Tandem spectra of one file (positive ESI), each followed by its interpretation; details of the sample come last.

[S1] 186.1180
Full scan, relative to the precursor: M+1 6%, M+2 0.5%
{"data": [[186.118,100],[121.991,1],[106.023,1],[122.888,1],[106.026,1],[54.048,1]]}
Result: No confident match or formula. tR 911 s.

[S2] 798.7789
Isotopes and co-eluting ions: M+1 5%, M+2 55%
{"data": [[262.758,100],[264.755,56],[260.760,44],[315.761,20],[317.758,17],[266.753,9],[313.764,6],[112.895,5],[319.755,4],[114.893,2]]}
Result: Unknown. tR 880 s.

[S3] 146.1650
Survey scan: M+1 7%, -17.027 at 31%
{"data": [[72.081,100,"C4H10N+"],[112.112,26],[146.165,20,"precursor"],[129.139,19,"C7H17N2+"],[75.092,9,"C3H11N2+"],[58.065,6,"C3H8N+"],[84.081,3]]}
Result: [M+H]+, C7H19N3, NCCCCNCCCN, spermidine [level 2]. Class: Organic nitrogen compounds / Organonitrogen compounds. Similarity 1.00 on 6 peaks. tR 905 s.

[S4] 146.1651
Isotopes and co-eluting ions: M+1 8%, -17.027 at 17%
{"data": [[72.081,100,"C4H10N+"],[112.112,25],[146.165,20,"precursor"],[129.139,19,"C7H17N2+"],[75.092,9,"C3H11N2+"],[58.065,6,"C3H8N+"],[84.081,3]]}
Result: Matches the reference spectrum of spermidine. Formula C7H19N3, ion [M+H]+, structure NCCCCNCCCN. Stereochemistry is not determined. Compound class: Organic nitrogen compounds > Organonitrogen compounds. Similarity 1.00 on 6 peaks. tR 889 s.

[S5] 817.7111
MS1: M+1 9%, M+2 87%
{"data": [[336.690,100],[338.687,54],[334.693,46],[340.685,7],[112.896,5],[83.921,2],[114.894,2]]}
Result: Unknown. tR 883 s.

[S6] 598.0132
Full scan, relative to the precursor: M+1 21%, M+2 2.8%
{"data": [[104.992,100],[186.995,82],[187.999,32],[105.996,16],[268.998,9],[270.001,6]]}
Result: No confident match or formula. tR 923 s.

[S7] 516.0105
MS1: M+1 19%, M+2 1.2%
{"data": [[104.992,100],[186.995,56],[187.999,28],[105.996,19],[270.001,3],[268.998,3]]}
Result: Unassigned. tR 921 s.

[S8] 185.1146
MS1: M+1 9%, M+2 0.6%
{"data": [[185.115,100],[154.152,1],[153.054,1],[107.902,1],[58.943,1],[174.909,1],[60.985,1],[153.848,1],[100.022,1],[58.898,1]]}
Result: Unknown. tR 900 s.

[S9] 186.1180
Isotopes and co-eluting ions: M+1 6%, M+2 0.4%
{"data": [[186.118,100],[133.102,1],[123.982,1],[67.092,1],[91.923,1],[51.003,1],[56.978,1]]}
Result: No confident match or formula. tR 904 s.

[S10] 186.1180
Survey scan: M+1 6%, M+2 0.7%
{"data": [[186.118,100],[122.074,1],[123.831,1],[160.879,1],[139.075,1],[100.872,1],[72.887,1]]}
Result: No annotation. tR 919 s.

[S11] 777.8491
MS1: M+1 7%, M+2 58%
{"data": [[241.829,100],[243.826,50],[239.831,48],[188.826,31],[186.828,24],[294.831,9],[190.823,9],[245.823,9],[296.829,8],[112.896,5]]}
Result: No confident match or formula. tR 882 s.

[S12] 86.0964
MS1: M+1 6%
{"data": [[86.096,100,"precursor"],[69.070,14,"C5H9+"],[53.003,3],[71.060,3]]}
Result: Ion formula C5H12N+; adduct and structure open. (p = 1.00). tR 874 s.

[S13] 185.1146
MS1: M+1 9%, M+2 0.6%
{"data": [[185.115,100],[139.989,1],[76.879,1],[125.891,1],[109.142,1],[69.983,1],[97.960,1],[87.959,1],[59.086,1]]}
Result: No annotation. tR 907 s.

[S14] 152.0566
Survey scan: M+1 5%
{"data": [[152.057,100,"precursor"],[135.030,5,"C5H3N4O+"],[110.035,2,"C4H4N3O+"],[128.045,1],[109.051,1,"C4H5N4+"]]}
Result: Ion formula C5H6N5O+; adduct and structure open. Class: Imidazopyrimidines. (p = 1.00). tR 884 s.

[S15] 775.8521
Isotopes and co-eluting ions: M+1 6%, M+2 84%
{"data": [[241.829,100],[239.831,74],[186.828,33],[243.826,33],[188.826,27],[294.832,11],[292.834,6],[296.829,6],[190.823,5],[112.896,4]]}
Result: Unknown. tR 880 s.

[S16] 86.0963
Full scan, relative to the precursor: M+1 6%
{"data": [[86.096,100,"precursor"],[69.070,92,"C5H9+"],[57.058,26],[58.065,10,"C3H8N+"],[56.050,7,"C3H6N+"],[53.003,3]]}
Result: Ion formula C5H12N+; adduct and structure open. (p = 1.00). tR 882 s.

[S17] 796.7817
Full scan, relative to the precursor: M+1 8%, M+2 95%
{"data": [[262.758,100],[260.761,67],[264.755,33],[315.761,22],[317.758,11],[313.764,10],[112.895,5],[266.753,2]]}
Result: Unknown. tR 879 s.

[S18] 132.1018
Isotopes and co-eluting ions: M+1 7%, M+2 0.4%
{"data": [[86.096,100,"C5H12N+"],[69.070,9,"C5H9+"],[90.903,7],[132.102,3,"precursor"]]}
Result: Ion formula C6H14NO2+; adduct and structure open. Class: Carboxylic acids and derivatives. (p = 1.00). tR 893 s.
Candidates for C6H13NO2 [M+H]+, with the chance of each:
- 34% Leucine, CC(C)CC(N)C(=O)O
- 6% Isoleucine, CCC(C)C(N)C(=O)O
- 3% Norleucine, CCCCC(N)C(=O)O
- 57% none of these

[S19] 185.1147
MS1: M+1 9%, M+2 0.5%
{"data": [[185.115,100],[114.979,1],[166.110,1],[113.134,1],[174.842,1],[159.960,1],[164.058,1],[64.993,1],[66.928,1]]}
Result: Not annotated. tR 920 s.

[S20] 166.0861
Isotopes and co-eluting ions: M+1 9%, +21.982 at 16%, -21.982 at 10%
{"data": [[120.081,100,"C8H10N+"],[131.049,3,"C9H7O+"],[103.054,3,"C8H7+"],[166.086,3,"precursor"],[115.964,2]]}
Result: [M+H]+ of Phenylalanine (C9H11NO2); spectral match. NC(Cc1ccccc1)C(=O)O. Compound class: Organic acids and derivatives > Carboxylic acids and derivatives. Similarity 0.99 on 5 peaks. tR 891 s.

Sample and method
Species: Mus musculus
Acquired on: Thermo Exactive Plus Orbitrap
Run details: method: HILIC, positive mode; treatment: cystine starvation; genotype: wild type; material: bone marrow-derived macrophages; time: 9 h; chromatography: HILIC; XBridge BEH Amide (150 x 2.1mm, 2.5um)
Title: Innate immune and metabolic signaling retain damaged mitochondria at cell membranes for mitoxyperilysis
